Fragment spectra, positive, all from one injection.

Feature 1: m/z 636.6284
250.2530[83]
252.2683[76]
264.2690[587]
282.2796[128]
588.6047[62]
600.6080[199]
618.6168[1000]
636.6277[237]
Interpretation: Lipid: Cer 18:1;O2/23:0 (C41H81NO3, [M+H]+). Double-bond positions are not determined. Retention 524 s.
Assigned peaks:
- m/z 250.2530 C17H32N+
- m/z 252.2683 C17H34N+
- m/z 264.2690 C18H34N+
- m/z 282.2796 C18H36NO+
- m/z 600.6080 C41H78NO+ (loss of 2 H2O)
- m/z 618.6168 C41H80NO2+ (loss of H2O)
- m/z 636.6277 C41H82NO3+ (precursor)

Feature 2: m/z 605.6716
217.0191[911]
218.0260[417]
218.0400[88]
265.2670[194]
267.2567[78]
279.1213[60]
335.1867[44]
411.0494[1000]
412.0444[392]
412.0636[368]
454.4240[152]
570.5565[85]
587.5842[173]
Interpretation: Unassigned. Retention 536 s.

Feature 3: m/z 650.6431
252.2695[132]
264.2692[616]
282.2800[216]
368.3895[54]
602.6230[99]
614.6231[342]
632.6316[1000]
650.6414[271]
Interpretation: ceramide; Cer 18:1;O2/24:0; C42H83NO3; [M+H]+. Retention 540 s.
Assigned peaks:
- m/z 252.2695 C17H34N+
- m/z 264.2692 C18H34N+
- m/z 282.2800 C18H36NO+
- m/z 368.3895 C24H50NO+
- m/z 602.6230 C41H80NO+ (loss of CH4O2)
- m/z 614.6231 C42H80NO+ (loss of 2 H2O)
- m/z 632.6316 C42H82NO2+ (loss of H2O)
- m/z 650.6414 C42H84NO3+ (precursor)

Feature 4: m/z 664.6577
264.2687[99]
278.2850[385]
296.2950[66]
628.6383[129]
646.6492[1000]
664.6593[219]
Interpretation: C43H86NO3+; most likely C43H85NO3 as [M+H]+. No structure assigned. Retention 546 s.
Assigned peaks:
- m/z 264.2687 C18H34N+
- m/z 278.2850 C19H36N+
- m/z 296.2950 C19H38NO+
- m/z 628.6383 C43H82NO+ (loss of 2 H2O)
- m/z 646.6492 C43H84NO2+ (loss of H2O)
- m/z 664.6593 C43H86NO3+ (precursor)

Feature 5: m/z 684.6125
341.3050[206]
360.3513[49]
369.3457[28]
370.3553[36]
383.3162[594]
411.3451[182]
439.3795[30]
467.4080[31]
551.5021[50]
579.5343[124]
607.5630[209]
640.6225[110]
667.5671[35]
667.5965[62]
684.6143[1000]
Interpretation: Lipid: TG 38:0 (C41H78O6, [M+NH4]+). Retention 557 s.
Assigned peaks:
- m/z 341.3050 C21H41O3+
- m/z 383.3162 C23H43O4+
- m/z 411.3451 C25H47O4+
- m/z 439.3795 C27H51O4+
- m/z 467.4080 C29H55O4+
- m/z 551.5021 C35H67O4+
- m/z 579.5343 C37H71O4+
- m/z 640.6225 C40H82NO4+ (loss of CO2)
- m/z 684.6143 C41H82NO6+ (precursor)

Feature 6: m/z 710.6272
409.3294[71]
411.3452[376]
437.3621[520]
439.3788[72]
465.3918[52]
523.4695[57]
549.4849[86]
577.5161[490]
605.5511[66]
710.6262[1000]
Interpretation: [M+NH4]+ of TG 40:1, C43H80O6 (rule-based lipid annotation). Retention 557 s.
Assigned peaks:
- m/z 411.3452 C25H47O4+
- m/z 437.3621 C27H49O4+
- m/z 439.3788 C27H51O4+
- m/z 465.3918 C29H53O4+
- m/z 605.5511 C39H73O4+
- m/z 710.6262 C43H84NO6+ (precursor)

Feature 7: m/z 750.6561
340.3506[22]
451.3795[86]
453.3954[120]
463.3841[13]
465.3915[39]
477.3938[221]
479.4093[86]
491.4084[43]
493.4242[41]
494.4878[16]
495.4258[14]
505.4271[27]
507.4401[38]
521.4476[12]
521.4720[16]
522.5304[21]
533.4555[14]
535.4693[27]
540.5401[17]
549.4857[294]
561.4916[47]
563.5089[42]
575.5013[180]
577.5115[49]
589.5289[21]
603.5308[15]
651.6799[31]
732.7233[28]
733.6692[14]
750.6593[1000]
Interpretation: Lipid: TG 43:2 (C46H84O6, [M+NH4]+). Retention 569 s.
Assigned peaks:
- m/z 451.3795 C28H51O4+
- m/z 453.3954 C28H53O4+
- m/z 477.3938 C30H53O4+
- m/z 479.4093 C30H55O4+
- m/z 491.4084 C31H55O4+
- m/z 493.4242 C31H57O4+
- m/z 505.4271 C32H57O4+
- m/z 507.4401 C32H59O4+
- m/z 533.4555 C34H61O4+
- m/z 540.5401 C34H70NO3+
- m/z 549.4857 C35H65O4+
- m/z 561.4916 C36H65O4+
- m/z 563.5089 C36H67O4+
- m/z 575.5013 C37H67O4+
- m/z 577.5115 C36H67NO4+•
- m/z 750.6593 C46H88NO6+ (precursor)

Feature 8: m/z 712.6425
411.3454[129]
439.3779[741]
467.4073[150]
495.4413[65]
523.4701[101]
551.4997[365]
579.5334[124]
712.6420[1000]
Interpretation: Level 3: TG 40:0 | C43H82O6 | [M+NH4]+. Retention 574 s.
Assigned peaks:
- m/z 411.3454 C25H47O4+
- m/z 439.3779 C27H51O4+
- m/z 495.4413 C31H59O4+
- m/z 523.4701 C33H63O4+
- m/z 579.5334 C37H71O4+
- m/z 712.6420 C43H86NO6+ (precursor)

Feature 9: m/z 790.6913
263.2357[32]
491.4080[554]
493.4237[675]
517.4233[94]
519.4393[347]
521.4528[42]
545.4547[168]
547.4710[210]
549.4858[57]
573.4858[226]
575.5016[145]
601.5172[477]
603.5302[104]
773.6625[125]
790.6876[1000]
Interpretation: triacylglycerol; TG 46:3; C49H88O6; [M+NH4]+. Retention 580 s.
Assigned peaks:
- m/z 491.4080 C31H55O4+
- m/z 493.4237 C31H57O4+
- m/z 517.4233 C33H57O4+
- m/z 519.4393 C33H59O4+
- m/z 545.4547 C35H61O4+
- m/z 547.4710 C35H63O4+
- m/z 549.4858 C35H65O4+
- m/z 573.4858 C37H65O4+
- m/z 575.5016 C37H67O4+
- m/z 601.5172 C39H69O4+
- m/z 773.6625 C49H89O6+ (loss of NH3)
- m/z 790.6876 C49H92NO6+ (precursor)

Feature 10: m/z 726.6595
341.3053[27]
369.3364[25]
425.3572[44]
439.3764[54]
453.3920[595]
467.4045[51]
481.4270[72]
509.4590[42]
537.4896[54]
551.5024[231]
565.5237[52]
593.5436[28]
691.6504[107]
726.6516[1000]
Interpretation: triacylglycerol; TG 41:0; C44H84O6; [M+NH4]+. Retention 582 s.
Assigned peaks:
- m/z 341.3053 C21H41O3+
- m/z 369.3364 C23H45O3+
- m/z 439.3764 C27H51O4+
- m/z 453.3920 C28H53O4+
- m/z 481.4270 C30H57O4+
- m/z 509.4590 C32H61O4+
- m/z 537.4896 C34H65O4+
- m/z 551.5024 C35H67O4+
- m/z 565.5237 C36H69O4+

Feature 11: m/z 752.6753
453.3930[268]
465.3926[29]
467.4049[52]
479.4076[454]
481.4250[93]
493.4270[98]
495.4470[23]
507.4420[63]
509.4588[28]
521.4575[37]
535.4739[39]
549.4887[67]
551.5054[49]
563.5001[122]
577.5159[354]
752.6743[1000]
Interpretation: Level 3: TG 43:1 | C46H86O6 | [M+NH4]+. Retention 583 s.
Assigned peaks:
- m/z 453.3930 C28H53O4+
- m/z 465.3926 C29H53O4+
- m/z 479.4076 C30H55O4+
- m/z 481.4250 C30H57O4+
- m/z 493.4270 C31H57O4+
- m/z 507.4420 C32H59O4+
- m/z 509.4588 C32H61O4+
- m/z 521.4575 C33H61O4+
- m/z 535.4739 C34H63O4+
- m/z 549.4887 C35H65O4+
- m/z 551.5054 C35H67O4+
- m/z 752.6743 C46H90NO6+ (precursor)

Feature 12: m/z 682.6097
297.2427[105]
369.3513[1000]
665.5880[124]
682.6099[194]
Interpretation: [M+NH4]+ of CE 18:2;O, C45H76O3. Retention 585 s.
Assigned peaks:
- m/z 297.2427 C18H33O3+
- m/z 369.3513 C27H45+
- m/z 665.5880 C45H77O3+ (loss of NH3)
- m/z 682.6099 C45H80NO3+ (precursor)

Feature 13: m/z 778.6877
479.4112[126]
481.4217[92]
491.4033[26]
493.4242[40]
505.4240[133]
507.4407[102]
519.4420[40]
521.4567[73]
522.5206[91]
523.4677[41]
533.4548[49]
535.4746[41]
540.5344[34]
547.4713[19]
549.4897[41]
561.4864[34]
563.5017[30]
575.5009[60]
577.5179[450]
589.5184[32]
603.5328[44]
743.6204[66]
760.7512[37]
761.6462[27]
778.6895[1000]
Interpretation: [M+NH4]+ of TG 45:2, C48H88O6 (rule-based lipid annotation). Retention 587 s.
Assigned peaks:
- m/z 479.4112 C30H55O4+
- m/z 493.4242 C31H57O4+
- m/z 505.4240 C32H57O4+
- m/z 507.4407 C32H59O4+
- m/z 519.4420 C33H59O4+
- m/z 521.4567 C33H61O4+
- m/z 533.4548 C34H61O4+
- m/z 535.4746 C34H63O4+
- m/z 540.5344 C34H70NO3+
- m/z 547.4713 C35H63O4+
- m/z 549.4897 C35H65O4+
- m/z 561.4864 C36H65O4+
- m/z 563.5017 C36H67O4+
- m/z 575.5009 C37H67O4+
- m/z 577.5179 C37H69O4+
- m/z 589.5184 C38H69O4+
- m/z 603.5328 C39H71O4+
- m/z 778.6895 C48H92NO6+ (precursor)

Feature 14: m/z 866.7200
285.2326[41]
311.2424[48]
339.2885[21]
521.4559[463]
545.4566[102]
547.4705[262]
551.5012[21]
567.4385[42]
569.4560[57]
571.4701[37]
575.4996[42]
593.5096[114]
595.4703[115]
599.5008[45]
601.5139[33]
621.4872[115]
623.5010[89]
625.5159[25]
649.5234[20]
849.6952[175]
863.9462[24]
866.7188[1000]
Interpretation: Level 3: TG 52:7 | C55H92O6 | [M+NH4]+. Retention 588 s.
Assigned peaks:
- m/z 339.2885 C21H39O3+
- m/z 521.4559 C33H61O4+
- m/z 545.4566 C35H61O4+
- m/z 547.4705 C35H63O4+
- m/z 551.5012 C35H67O4+
- m/z 567.4385 C37H59O4+
- m/z 569.4560 C37H61O4+
- m/z 571.4701 C37H63O4+
- m/z 595.4703 C39H63O4+
- m/z 599.5008 C39H67O4+
- m/z 621.4872 C41H65O4+
- m/z 623.5010 C41H67O4+
- m/z 649.5234 C43H69O4+
- m/z 849.6952 C55H93O6+ (loss of NH3)
- m/z 866.7188 C55H96NO6+ (precursor)

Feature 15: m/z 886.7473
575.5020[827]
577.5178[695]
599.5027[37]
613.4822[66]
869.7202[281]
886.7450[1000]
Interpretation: Ion formula probably C55H100NO7+. Retention 590 s.
Assigned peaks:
- m/z 575.5020 C37H67O4+
- m/z 577.5178 C37H69O4+
- m/z 599.5027 C39H67O4+
- m/z 613.4822 C39H65O5+
- m/z 869.7202 C55H97O7+ (loss of NH3)
- m/z 886.7450 C55H100NO7+ (precursor)

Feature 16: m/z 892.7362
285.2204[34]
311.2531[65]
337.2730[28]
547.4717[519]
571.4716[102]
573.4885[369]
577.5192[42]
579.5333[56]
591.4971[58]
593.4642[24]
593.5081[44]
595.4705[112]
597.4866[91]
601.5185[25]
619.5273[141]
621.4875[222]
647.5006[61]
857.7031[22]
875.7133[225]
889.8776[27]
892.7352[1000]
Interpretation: triacylglycerol; TG 54:8; C57H94O6; [M+NH4]+. Retention 591 s.
Assigned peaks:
- m/z 285.2204 C20H29O+
- m/z 337.2730 C21H37O3+
- m/z 547.4717 C35H63O4+
- m/z 571.4716 C37H63O4+
- m/z 573.4885 C37H65O4+
- m/z 577.5192 C37H69O4+
- m/z 579.5333 C37H71O4+
- m/z 591.4971 C37H67O5+
- m/z 595.4705 C39H63O4+
- m/z 597.4866 C39H65O4+
- m/z 601.5185 C39H69O4+
- m/z 619.5273 C39H71O5+
- m/z 621.4875 C41H65O4+
- m/z 647.5006 C43H67O4+
- m/z 857.7031 C57H93O5+ (loss of H2O + NH3)
- m/z 875.7133 C57H95O6+ (loss of NH3)
- m/z 892.7352 C57H98NO6+ (precursor)

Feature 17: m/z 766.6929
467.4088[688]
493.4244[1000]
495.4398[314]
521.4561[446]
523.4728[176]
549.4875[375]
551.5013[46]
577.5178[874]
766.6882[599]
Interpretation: Level 3: TG 44:1 | C47H88O6 | [M+NH4]+. Retention 592 s.
Assigned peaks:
- m/z 467.4088 C29H55O4+
- m/z 493.4244 C31H57O4+
- m/z 495.4398 C31H59O4+
- m/z 521.4561 C33H61O4+
- m/z 523.4728 C33H63O4+
- m/z 549.4875 C35H65O4+
- m/z 551.5013 C35H67O4+
- m/z 577.5178 C37H69O4+
- m/z 766.6882 C47H92NO6+ (precursor)

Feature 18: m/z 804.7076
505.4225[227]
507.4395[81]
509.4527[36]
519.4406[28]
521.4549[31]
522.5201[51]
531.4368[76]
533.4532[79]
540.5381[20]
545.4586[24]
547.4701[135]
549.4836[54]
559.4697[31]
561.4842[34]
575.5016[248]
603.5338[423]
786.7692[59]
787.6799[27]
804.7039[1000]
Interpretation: Lipid: TG 47:3 (C50H90O6, [M+NH4]+). Retention 593 s.
Assigned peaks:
- m/z 507.4395 C32H59O4+
- m/z 519.4406 C33H59O4+
- m/z 521.4549 C33H61O4+
- m/z 522.5201 C38H66+•
- m/z 540.5381 C34H70NO3+
- m/z 545.4586 C35H61O4+
- m/z 547.4701 C35H63O4+
- m/z 559.4697 C36H63O4+
- m/z 575.5016 C37H67O4+
- m/z 603.5338 C39H71O4+
- m/z 787.6799 C50H91O6+ (loss of NH3)
- m/z 804.7039 C50H94NO6+ (precursor)

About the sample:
Organism: Homo sapiens
Sample metadata: clinical group: bipolar disorder (type I); method: positive mode QTOF; material: fasted plasma
Study: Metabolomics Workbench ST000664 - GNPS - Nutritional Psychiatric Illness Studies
